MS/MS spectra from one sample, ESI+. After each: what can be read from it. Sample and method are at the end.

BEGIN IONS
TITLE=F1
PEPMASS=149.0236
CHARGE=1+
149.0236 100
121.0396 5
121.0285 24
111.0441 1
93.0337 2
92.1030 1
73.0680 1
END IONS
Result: Composition C8H5O3+; not identified further. (p = 1.00). Retention 9.0 min. CE 30.
Peak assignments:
- 93.0337 C6H5O+
- 121.0285 C7H5O2+
- 149.0236 precursor

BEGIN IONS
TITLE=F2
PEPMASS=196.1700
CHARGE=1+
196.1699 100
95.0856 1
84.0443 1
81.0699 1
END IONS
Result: Composition C12H22NO+; not identified further. (p = 1.00). Retention 9.0 min. CE 30.
Peak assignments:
- 81.0699 C6H9+
- 84.0443 C4H6NO+
- 95.0856 C7H11+
- 196.1699 precursor

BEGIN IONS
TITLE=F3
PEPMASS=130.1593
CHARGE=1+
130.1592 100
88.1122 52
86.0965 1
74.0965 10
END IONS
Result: Composition C8H20N+; not identified further. (p = 1.00). Retention 9.0 min. CE 30.
Peak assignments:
- 74.0965 C4H12N+
- 88.1122 C5H14N+
- 130.1592 precursor

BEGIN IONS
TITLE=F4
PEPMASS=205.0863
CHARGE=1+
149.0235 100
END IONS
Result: Composition C12H13O3+; not identified further. (p = 0.96). Retention 9.1 min. CE 30.
Peak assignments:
- 149.0235 C8H5O3+

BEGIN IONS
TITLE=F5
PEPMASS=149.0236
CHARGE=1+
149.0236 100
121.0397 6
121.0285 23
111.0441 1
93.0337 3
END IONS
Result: Composition C8H5O3+; not identified further. (p = 1.00). Retention 9.1 min. CE 30.
Peak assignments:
- 93.0337 C6H5O+
- 121.0285 C7H5O2+
- 149.0236 precursor

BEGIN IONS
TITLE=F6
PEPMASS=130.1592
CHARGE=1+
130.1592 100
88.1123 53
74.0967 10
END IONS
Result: Composition C8H20N+; not identified further. (p = 1.00). Retention 9.1 min. CE 30.
Peak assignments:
- 74.0967 C4H12N+
- 88.1123 C5H14N+
- 130.1592 precursor

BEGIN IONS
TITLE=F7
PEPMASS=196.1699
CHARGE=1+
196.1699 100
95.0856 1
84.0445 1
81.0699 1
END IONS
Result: Composition C12H22NO+; not identified further. (p = 1.00). Retention 9.1 min. CE 30.
Peak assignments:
- 81.0699 C6H9+
- 84.0445 C4H6NO+
- 95.0856 C7H11+
- 196.1699 precursor

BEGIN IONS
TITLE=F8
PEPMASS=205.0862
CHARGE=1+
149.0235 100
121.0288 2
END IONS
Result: Composition C12H13O3+; not identified further. (p = 1.00). Retention 9.1 min. CE 30.
Possible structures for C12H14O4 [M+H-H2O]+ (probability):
- Diethyl phthalate, CCOC(=O)c1ccccc1C(=O)OCC (0.17)
- other (0.83)
Peak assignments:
- 149.0235 C8H5O3+

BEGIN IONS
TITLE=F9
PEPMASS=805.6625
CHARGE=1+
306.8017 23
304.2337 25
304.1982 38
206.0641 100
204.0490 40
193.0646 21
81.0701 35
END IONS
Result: Unassigned. Retention 9.1 min. CE 30.

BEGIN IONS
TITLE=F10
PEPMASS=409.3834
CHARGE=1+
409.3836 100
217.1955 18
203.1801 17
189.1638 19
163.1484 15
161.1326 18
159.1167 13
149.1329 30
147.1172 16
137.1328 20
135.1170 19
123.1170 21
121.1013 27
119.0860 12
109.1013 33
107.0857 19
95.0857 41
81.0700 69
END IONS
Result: Composition C30H49+; not identified further. (p = 1.00). Retention 9.1 min. CE 30.
Peak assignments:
- 81.0700 C6H9+
- 95.0857 C7H11+
- 107.0857 C8H11+
- 109.1013 C8H13+
- 119.0860 C9H11+
- 123.1170 C9H15+
- 135.1170 C10H15+
- 137.1328 C10H17+
- 147.1172 C11H15+
- 149.1329 C11H17+
- 159.1167 C12H15+
- 161.1326 C12H17+
- 163.1484 C12H19+
- 189.1638 C14H21+
- 203.1801 C15H23+
- 217.1955 C16H25+
- 409.3836 precursor

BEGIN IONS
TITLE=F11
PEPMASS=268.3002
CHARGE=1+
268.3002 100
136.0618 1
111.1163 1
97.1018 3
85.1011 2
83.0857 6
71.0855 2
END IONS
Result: Composition C18H38N+; not identified further. (p = 1.00). Retention 9.1 min. CE 30.
Peak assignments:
- 71.0855 C5H11+
- 83.0857 C6H11+
- 85.1011 C6H13+
- 97.1018 C7H13+
- 111.1163 C8H15+
- 268.3002 precursor

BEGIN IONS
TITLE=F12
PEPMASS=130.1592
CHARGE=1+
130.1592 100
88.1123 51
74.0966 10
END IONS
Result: Composition C8H20N+; not identified further. (p = 1.00). Retention 9.1 min. CE 30.
Peak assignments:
- 74.0966 C4H12N+
- 88.1123 C5H14N+
- 130.1592 precursor

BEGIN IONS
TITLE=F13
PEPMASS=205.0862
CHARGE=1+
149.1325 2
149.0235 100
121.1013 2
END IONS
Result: Composition C12H13O3+; not identified further. (p = 1.00). Retention 9.1 min. CE 30.
Peak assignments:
- 149.0235 C8H5O3+

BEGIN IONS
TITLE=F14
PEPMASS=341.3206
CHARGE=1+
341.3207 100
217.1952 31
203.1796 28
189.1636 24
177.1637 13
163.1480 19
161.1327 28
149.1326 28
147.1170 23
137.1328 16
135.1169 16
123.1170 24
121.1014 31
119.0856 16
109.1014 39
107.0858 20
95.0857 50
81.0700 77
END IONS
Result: Composition C25H41+; not identified further. (p = 1.00). Retention 9.2 min. CE 30.
Peak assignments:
- 81.0700 C6H9+
- 95.0857 C7H11+
- 107.0858 C8H11+
- 109.1014 C8H13+
- 119.0856 C9H11+
- 123.1170 C9H15+
- 135.1169 C10H15+
- 137.1328 C10H17+
- 147.1170 C11H15+
- 149.1326 C11H17+
- 161.1327 C12H17+
- 163.1480 C12H19+
- 177.1637 C13H21+
- 189.1636 C14H21+
- 203.1796 C15H23+
- 217.1952 C16H25+
- 341.3207 precursor

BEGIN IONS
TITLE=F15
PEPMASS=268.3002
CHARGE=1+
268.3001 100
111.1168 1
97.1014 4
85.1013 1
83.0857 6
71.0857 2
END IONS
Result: Composition C18H38N+; not identified further. (p = 1.00). Retention 9.2 min. CE 30.
Peak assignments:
- 71.0857 C5H11+
- 83.0857 C6H11+
- 85.1013 C6H13+
- 97.1014 C7H13+
- 111.1168 C8H15+
- 268.3001 precursor

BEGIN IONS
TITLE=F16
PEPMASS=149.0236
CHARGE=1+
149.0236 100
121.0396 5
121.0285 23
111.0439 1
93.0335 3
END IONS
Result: Composition C8H5O3+; not identified further. (p = 1.00). Retention 9.2 min. CE 30.
Peak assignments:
- 93.0335 C6H5O+
- 121.0285 C7H5O2+
- 149.0236 precursor

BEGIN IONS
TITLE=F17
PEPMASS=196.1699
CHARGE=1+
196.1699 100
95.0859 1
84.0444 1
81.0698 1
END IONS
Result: Composition C12H22NO+; not identified further. (p = 1.00). Retention 9.2 min. CE 30.
Peak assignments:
- 81.0698 C6H9+
- 84.0444 C4H6NO+
- 95.0859 C7H11+
- 196.1699 precursor

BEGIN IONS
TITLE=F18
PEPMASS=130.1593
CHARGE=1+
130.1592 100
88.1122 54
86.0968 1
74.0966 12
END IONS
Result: Composition C8H20N+; not identified further. (p = 1.00). Retention 9.2 min. CE 30.
Peak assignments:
- 74.0966 C4H12N+
- 88.1122 C5H14N+
- 130.1592 precursor

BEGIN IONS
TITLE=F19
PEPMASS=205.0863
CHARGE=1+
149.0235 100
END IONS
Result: Composition C12H13O3+; not identified further. (p = 0.96). Retention 9.2 min. CE 30.
Peak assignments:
- 149.0235 C8H5O3+

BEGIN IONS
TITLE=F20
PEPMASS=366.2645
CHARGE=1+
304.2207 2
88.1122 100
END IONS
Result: Best ion formula, uncertain: C21H36NO4+. (p = 0.76). Retention 9.2 min. CE 30.
Peak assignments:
- 88.1122 C5H14N+

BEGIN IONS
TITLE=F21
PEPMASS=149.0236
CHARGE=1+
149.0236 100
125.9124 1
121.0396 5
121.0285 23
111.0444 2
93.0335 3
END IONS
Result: Composition C8H5O3+; not identified further. (p = 1.00). Retention 9.2 min. CE 30.
Peak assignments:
- 93.0335 C6H5O+
- 121.0285 C7H5O2+
- 149.0236 precursor

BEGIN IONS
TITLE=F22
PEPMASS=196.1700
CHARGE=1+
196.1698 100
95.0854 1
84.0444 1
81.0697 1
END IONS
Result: Composition C12H22NO+; not identified further. (p = 1.00). Retention 9.2 min. CE 30.
Peak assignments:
- 81.0697 C6H9+
- 84.0444 C4H6NO+
- 95.0854 C7H11+
- 196.1698 precursor

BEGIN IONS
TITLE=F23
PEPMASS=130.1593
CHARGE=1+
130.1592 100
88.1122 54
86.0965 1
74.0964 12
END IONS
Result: Composition C8H20N+; not identified further. (p = 1.00). Retention 9.2 min. CE 30.
Peak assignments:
- 74.0964 C4H12N+
- 88.1122 C5H14N+
- 130.1592 precursor

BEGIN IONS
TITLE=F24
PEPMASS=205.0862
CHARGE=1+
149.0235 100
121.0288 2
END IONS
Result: Composition C12H13O3+; not identified further. (p = 1.00). Retention 9.2 min. CE 30.
Possible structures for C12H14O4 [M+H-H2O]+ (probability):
- Monobutyl phthalate, CCCCOC(=O)c1ccccc1C(=O)O (0.10)
- other (0.90)
Peak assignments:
- 149.0235 C8H5O3+

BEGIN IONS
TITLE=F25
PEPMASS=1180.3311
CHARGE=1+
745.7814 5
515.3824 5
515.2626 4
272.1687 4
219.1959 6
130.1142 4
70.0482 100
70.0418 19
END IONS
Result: Unknown. Retention 9.2 min. CE 30.

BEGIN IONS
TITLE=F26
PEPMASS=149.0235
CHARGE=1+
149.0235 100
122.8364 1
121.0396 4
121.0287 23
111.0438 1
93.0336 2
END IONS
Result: Composition C8H5O3+; not identified further. (p = 1.00). Retention 9.3 min. CE 30.
Peak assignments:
- 93.0336 C6H5O+
- 121.0287 C7H5O2+
- 149.0235 precursor

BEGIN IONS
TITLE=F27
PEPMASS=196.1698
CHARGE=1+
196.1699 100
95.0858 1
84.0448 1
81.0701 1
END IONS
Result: Composition C12H22NO+; not identified further. (p = 1.00). Retention 9.3 min. CE 30.
Peak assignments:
- 81.0701 C6H9+
- 84.0448 C4H6NO+
- 95.0858 C7H11+
- 196.1699 precursor

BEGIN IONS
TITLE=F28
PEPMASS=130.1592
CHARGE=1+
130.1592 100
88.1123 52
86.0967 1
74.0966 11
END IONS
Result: Composition C8H20N+; not identified further. (p = 1.00). Retention 9.3 min. CE 30.
Peak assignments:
- 74.0966 C4H12N+
- 88.1123 C5H14N+
- 130.1592 precursor

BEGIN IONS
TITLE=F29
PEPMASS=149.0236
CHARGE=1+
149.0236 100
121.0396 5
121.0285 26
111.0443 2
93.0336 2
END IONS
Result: Composition C8H5O3+; not identified further. (p = 1.00). Retention 9.3 min. CE 30.
Peak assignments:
- 93.0336 C6H5O+
- 121.0285 C7H5O2+
- 149.0236 precursor

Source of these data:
Organism or sample type: Arabidopsis thaliana
MS platform: Thermo Q Exactive HF hybrid Orbitrap
Sample metadata: material: plant tissue; method: lipidomics, CSH C18, positive mode
Study: Arabidopsis Nit1 knockout metabolomics
